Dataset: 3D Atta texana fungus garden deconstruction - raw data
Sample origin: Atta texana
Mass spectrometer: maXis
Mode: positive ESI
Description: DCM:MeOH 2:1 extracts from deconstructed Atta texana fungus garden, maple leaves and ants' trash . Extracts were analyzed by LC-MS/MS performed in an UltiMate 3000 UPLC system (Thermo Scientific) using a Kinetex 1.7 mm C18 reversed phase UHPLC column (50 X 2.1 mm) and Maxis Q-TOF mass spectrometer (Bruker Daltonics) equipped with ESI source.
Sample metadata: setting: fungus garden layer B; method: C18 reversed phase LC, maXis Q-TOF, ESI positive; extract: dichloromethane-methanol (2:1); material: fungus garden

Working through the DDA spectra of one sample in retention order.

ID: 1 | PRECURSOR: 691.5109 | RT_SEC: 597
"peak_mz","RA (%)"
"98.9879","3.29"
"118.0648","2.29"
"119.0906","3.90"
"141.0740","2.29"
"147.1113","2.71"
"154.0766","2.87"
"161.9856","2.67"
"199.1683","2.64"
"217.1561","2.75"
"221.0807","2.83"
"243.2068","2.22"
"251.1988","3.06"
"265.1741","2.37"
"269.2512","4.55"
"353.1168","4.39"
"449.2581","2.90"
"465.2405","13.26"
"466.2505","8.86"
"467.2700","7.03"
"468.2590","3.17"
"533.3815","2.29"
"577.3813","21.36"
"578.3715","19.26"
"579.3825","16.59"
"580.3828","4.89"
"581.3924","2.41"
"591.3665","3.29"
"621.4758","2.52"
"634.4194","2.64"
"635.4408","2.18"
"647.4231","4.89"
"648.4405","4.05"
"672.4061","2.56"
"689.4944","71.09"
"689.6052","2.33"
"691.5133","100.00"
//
No confident match or formula.

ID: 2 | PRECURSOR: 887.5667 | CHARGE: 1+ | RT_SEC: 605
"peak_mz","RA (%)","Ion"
"533.2535","48.44","C33H33N4O3+"
"534.2562","18.79",""
"535.2648","3.33",""
"561.2508","2.52",""
"592.2668","35.13","C37H38NO6+"
"593.2755","100.00","C35H37N4O5+"
"594.2775","37.01",""
"595.2824","6.84",""
"869.5586","15.16","C55H73N4O5+ (H2O lost)"
"870.5616","8.14",""
"871.5665","3.10",""
"885.5542","4.58",""
"887.5673","57.62","C55H75N4O6+ (precursor)"
//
Likely formula C55H74N4O6 ([M+H]+, ion C55H75N4O6+). Confidence 0.98.

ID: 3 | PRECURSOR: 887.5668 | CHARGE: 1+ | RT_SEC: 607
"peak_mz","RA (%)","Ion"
"533.2540","47.61","C33H33N4O3+"
"534.2568","18.13",""
"535.2631","3.41",""
"561.2454","2.94",""
"592.2672","35.45","C37H38NO6+"
"593.2744","100.00","C35H37N4O5+"
"594.2776","36.43",""
"595.2795","7.84",""
"869.5574","21.00","C55H73N4O5+ (H2O lost)"
"870.5604","11.87","C55H74N4O5+•"
"871.5648","4.14",""
"885.5506","2.08",""
"887.5665","60.79","C55H75N4O6+ (precursor)"
//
Likely formula C55H74N4O6 ([M+H]+, ion C55H75N4O6+). Likely class: Tetrapyrroles and derivatives. Confidence 0.98.

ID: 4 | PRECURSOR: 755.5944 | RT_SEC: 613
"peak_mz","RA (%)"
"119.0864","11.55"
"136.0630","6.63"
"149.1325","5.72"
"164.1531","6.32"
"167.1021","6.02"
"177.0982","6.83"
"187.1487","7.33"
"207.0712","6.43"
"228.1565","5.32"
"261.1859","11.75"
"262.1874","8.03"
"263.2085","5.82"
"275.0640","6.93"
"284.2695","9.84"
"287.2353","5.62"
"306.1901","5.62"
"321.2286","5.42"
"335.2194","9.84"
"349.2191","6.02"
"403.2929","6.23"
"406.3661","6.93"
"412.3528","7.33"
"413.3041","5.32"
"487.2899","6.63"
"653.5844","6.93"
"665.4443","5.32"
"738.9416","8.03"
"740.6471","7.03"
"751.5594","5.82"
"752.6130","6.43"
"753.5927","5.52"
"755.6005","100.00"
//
No confident match or formula.

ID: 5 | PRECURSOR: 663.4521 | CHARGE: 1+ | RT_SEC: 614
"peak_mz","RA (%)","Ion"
"327.0852","2.58",""
"363.1773","2.20",""
"383.1410","8.30","C22H24O4P+"
"384.1412","2.61",""
"439.2027","36.30","C26H32O4P+"
"440.2025","10.60",""
"495.2671","100.00","C30H40O4P+"
"496.2703","39.58",""
"497.2634","4.52",""
"551.3284","62.55","C34H48O4P+"
"552.3298","18.87",""
"553.3378","4.29",""
"607.3918","24.67","C38H56O4P+ (C4H8 lost)"
"608.3925","9.50",""
"609.4036","2.24","C38H58O4P+ (C4H6 lost)"
"663.4449","2.01",""
//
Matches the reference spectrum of Tris(2,4-di-tert-butylphenyl)phosphate. Formula C42H63O4P, ion [M+H]+, structure CC(C)(C)c1ccc(OP(=O)(Oc2ccc(C(C)(C)C)cc2C(C)(C)C)Oc2ccc(C(C)(C)C)cc2C(C)(C)C)c(C(C)(C)C)c1. Regioisomers cannot be ruled out by MS2.

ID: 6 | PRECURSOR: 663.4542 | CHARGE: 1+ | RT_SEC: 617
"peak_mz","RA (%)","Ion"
"383.1416","11.72","C22H24O4P+"
"439.2045","36.57","C26H32O4P+"
"440.2066","7.90",""
"495.2642","100.00","C30H40O4P+"
"496.2670","29.27",""
"497.2777","2.22",""
"551.3271","48.73","C34H48O4P+"
"552.3352","11.94","C34H49O4P+•"
"553.3348","2.72",""
"607.3922","12.96","C38H56O4P+ (C4H8 lost)"
"608.3931","9.20",""
"663.4571","4.73","C42H64O4P+ (precursor)"
//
Neutral formula C42H63O4P ([M+H]+); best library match Tris(2,4-di-tert-butylphenyl)phosphate, SMILES CC(C)(C)c1ccc(OP(=O)(Oc2ccc(C(C)(C)C)cc2C(C)(C)C)Oc2ccc(C(C)(C)C)cc2C(C)(C)C)c(C(C)(C)C)c1.
